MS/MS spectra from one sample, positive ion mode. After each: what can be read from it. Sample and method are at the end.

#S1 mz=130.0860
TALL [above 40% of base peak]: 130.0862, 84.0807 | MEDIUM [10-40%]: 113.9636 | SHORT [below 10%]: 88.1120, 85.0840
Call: C6H12NO2+; most likely C6H11NO2 as [M+H]+. No structure assigned. Confidence 0.94. Elutes at 569 s.
Peak assignments: m/z 130.0862 C6H12NO2+ (precursor); m/z 84.0807 C5H10N+

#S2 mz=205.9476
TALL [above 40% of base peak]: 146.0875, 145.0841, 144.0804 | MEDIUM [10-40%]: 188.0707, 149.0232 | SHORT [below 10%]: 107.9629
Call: Not annotated. Elutes at 569 s.

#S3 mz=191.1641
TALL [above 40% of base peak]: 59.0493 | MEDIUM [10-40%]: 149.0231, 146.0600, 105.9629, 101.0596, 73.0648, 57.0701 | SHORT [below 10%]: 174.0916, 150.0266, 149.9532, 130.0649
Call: C10H23O3+; most likely C10H22O3 as [M+H]+. No structure assigned. Class: Organooxygen compounds. Confidence 0.93. Elutes at 570 s.
Structure candidates for C10H22O3 [M+H]+, most likely first: 1-(1-butoxypropan-2-yloxy)propan-2-ol, CCCCOCC(C)OCC(C)O: 17%; 3-(3-butoxypropoxy)propan-1-ol, CCCCOCCCOCCCO (in silico): 3%; not listed: 80%
Peak assignments: m/z 101.0596 C5H9O2+; m/z 73.0648 C4H9O+; m/z 59.0493 C3H7O+; m/z 57.0701 C4H9+

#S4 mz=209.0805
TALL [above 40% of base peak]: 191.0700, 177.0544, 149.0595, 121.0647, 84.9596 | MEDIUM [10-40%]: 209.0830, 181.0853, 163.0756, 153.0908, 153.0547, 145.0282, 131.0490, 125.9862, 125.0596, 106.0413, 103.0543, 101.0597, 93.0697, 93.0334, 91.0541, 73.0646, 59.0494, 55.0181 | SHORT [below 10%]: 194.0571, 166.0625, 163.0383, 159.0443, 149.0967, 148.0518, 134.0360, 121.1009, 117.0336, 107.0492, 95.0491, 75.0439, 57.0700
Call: Ion formula C11H13O4+; adduct and structure open. Confidence 1.00. Elutes at 573 s.
Structure candidates for C11H12O4 [M+H]+, most likely first: Sinapaldehyde, COc1cc(C=CC=O)cc(OC)c1O: 19%; Methyl ferulate, COC(=O)C=Cc1ccc(O)c(OC)c1: 6%; not listed: 75%
Peak assignments: m/z 191.0700 C11H11O3+; m/z 181.0853 C10H13O3+; m/z 177.0544 C10H9O3+; m/z 163.0756 C10H11O2+; m/z 163.0383 C9H7O3+; m/z 153.0908 C9H13O2+; m/z 153.0547 C8H9O3+; m/z 149.0595 C9H9O2+; m/z 145.0282 C9H5O2+; m/z 131.0490 C9H7O+; m/z 125.0596 C7H9O2+; m/z 121.0647 C8H9O+; m/z 107.0492 C7H7O+; m/z 106.0413 C7H6O+•; m/z 103.0543 C8H7+; m/z 101.0597 C5H9O2+; m/z 93.0697 C7H9+; m/z 93.0334 C6H5O+; m/z 91.0541 C7H7+; m/z 73.0646 C4H9O+; m/z 59.0494 C3H7O+; m/z 57.0700 C4H9+; m/z 55.0181 C3H3O+

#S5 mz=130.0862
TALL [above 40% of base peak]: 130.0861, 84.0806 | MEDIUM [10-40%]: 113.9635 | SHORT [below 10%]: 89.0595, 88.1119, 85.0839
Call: C6H12NO2+; most likely C6H11NO2 as [M+H]+. No structure assigned. Confidence 0.95. Elutes at 580 s.
Peak assignments: m/z 130.0861 C6H12NO2+ (precursor); m/z 84.0806 C5H10N+

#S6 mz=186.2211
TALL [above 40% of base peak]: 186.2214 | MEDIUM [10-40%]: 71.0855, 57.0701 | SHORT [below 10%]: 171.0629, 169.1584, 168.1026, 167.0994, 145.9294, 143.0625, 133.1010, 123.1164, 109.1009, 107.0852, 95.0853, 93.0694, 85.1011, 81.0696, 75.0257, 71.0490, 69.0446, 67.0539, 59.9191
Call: Ion formula C12H28N+; adduct and structure open. Confidence 1.00. Elutes at 581 s.
Peak assignments: m/z 186.2214 C12H28N+ (precursor); m/z 85.1011 C6H13+; m/z 71.0855 C5H11+; m/z 57.0701 C4H9+

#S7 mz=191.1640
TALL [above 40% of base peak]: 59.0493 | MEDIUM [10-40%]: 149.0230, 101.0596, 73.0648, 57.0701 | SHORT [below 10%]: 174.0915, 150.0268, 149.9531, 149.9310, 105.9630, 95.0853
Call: C10H23O3+; most likely C10H22O3 as [M+H]+. No structure assigned. Class: Organooxygen compounds. Confidence 0.93. Elutes at 581 s.
Structure candidates for C10H22O3 [M+H]+, most likely first: 1-(1-butoxypropan-2-yloxy)propan-2-ol, CCCCOCC(C)OCC(C)O: 17%; 3-(3-butoxypropoxy)propan-1-ol, CCCCOCCCOCCCO (in silico): 3%; not listed: 80%
Peak assignments: m/z 101.0596 C5H9O2+; m/z 95.0853 C7H11+; m/z 73.0648 C4H9O+; m/z 59.0493 C3H7O+; m/z 57.0701 C4H9+

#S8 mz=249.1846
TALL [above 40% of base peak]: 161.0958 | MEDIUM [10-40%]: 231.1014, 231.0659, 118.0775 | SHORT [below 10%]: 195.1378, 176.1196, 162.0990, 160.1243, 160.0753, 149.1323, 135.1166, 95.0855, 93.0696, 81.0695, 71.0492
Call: Ion formula C16H25O2+; adduct and structure open. May be an in-source fragment. Confidence 0.97. Elutes at 581 s.
Peak assignments: m/z 161.0958 C11H13O+; m/z 149.1323 C11H17+; m/z 135.1166 C10H15+; m/z 118.0775 C9H10+•; m/z 95.0855 C7H11+; m/z 93.0696 C7H9+; m/z 81.0695 C6H9+; m/z 71.0492 C4H7O+

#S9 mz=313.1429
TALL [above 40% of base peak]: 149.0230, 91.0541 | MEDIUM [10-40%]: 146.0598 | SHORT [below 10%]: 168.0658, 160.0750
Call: Benzyl butyl phthalate, CCCCOC(=O)c1ccccc1C(=O)OCc1ccccc1 or a close isomer (C19H20O4, [M+H]+). Confidence 0.95. Elutes at 582 s.
Structure candidates for C19H20O4 [M+H]+, most likely first: Benzyl butyl phthalate, CCCCOC(=O)c1ccccc1C(=O)OCc1ccccc1: 47%; not listed: 53%
Peak assignments: m/z 149.0230 C8H5O3+; m/z 91.0541 C7H7+

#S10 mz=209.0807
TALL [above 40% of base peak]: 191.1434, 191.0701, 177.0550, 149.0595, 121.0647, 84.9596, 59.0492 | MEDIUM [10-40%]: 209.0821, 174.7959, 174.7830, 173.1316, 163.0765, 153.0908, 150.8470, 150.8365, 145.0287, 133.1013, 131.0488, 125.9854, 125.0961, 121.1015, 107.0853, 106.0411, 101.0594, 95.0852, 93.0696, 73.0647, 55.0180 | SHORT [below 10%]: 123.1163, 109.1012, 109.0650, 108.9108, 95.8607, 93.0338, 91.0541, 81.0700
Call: Ion formula C11H13O4+; adduct and structure open. Confidence 1.00. Elutes at 583 s.
Structure candidates for C11H12O4 [M+H]+, most likely first: Sinapaldehyde, COc1cc(C=CC=O)cc(OC)c1O: 19%; Methyl ferulate, COC(=O)C=Cc1ccc(O)c(OC)c1: 6%; not listed: 75%
Peak assignments: m/z 209.0821 C11H13O4+ (precursor); m/z 191.0701 C11H11O3+; m/z 177.0550 C10H9O3+; m/z 153.0908 C9H13O2+; m/z 149.0595 C9H9O2+; m/z 145.0287 C9H5O2+; m/z 131.0488 C9H7O+; m/z 125.0961 C8H13O+; m/z 121.1015 C9H13+; m/z 121.0647 C8H9O+; m/z 109.1012 C8H13+; m/z 109.0650 C7H9O+; m/z 107.0853 C8H11+; m/z 106.0411 C7H6O+•; m/z 101.0594 C5H9O2+; m/z 95.0852 C7H11+; m/z 93.0696 C7H9+; m/z 93.0338 C6H5O+; m/z 91.0541 C7H7+; m/z 81.0700 C6H9+; m/z 73.0647 C4H9O+; m/z 59.0492 C3H7O+; m/z 55.0180 C3H3O+

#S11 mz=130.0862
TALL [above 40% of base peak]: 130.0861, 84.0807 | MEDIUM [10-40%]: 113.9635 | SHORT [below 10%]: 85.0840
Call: C6H12NO2+; most likely C6H11NO2 as [M+H]+. No structure assigned. Confidence 0.94. Elutes at 590 s.
Peak assignments: m/z 130.0861 C6H12NO2+ (precursor); m/z 84.0807 C5H10N+

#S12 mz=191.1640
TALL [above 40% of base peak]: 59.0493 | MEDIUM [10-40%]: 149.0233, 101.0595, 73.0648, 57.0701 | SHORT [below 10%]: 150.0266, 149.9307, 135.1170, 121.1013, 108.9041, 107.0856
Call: C10H23O3+; most likely C10H22O3 as [M+H]+. No structure assigned. Class: Organooxygen compounds. Confidence 0.95. Elutes at 592 s.
Structure candidates for C10H22O3 [M+H]+, most likely first: 1-(1-butoxypropan-2-yloxy)propan-2-ol, CCCCOCC(C)OCC(C)O: 17%; 3-(3-butoxypropoxy)propan-1-ol, CCCCOCCCOCCCO (in silico): 3%; not listed: 80%
Peak assignments: m/z 121.1013 C9H13+; m/z 107.0856 C8H11+; m/z 101.0595 C5H9O2+; m/z 73.0648 C4H9O+; m/z 59.0493 C3H7O+; m/z 57.0701 C4H9+

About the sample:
The study covers: Aspergillaceae sp., Meruliaceae sp.
MS platform: Q Exactive Plus
Sample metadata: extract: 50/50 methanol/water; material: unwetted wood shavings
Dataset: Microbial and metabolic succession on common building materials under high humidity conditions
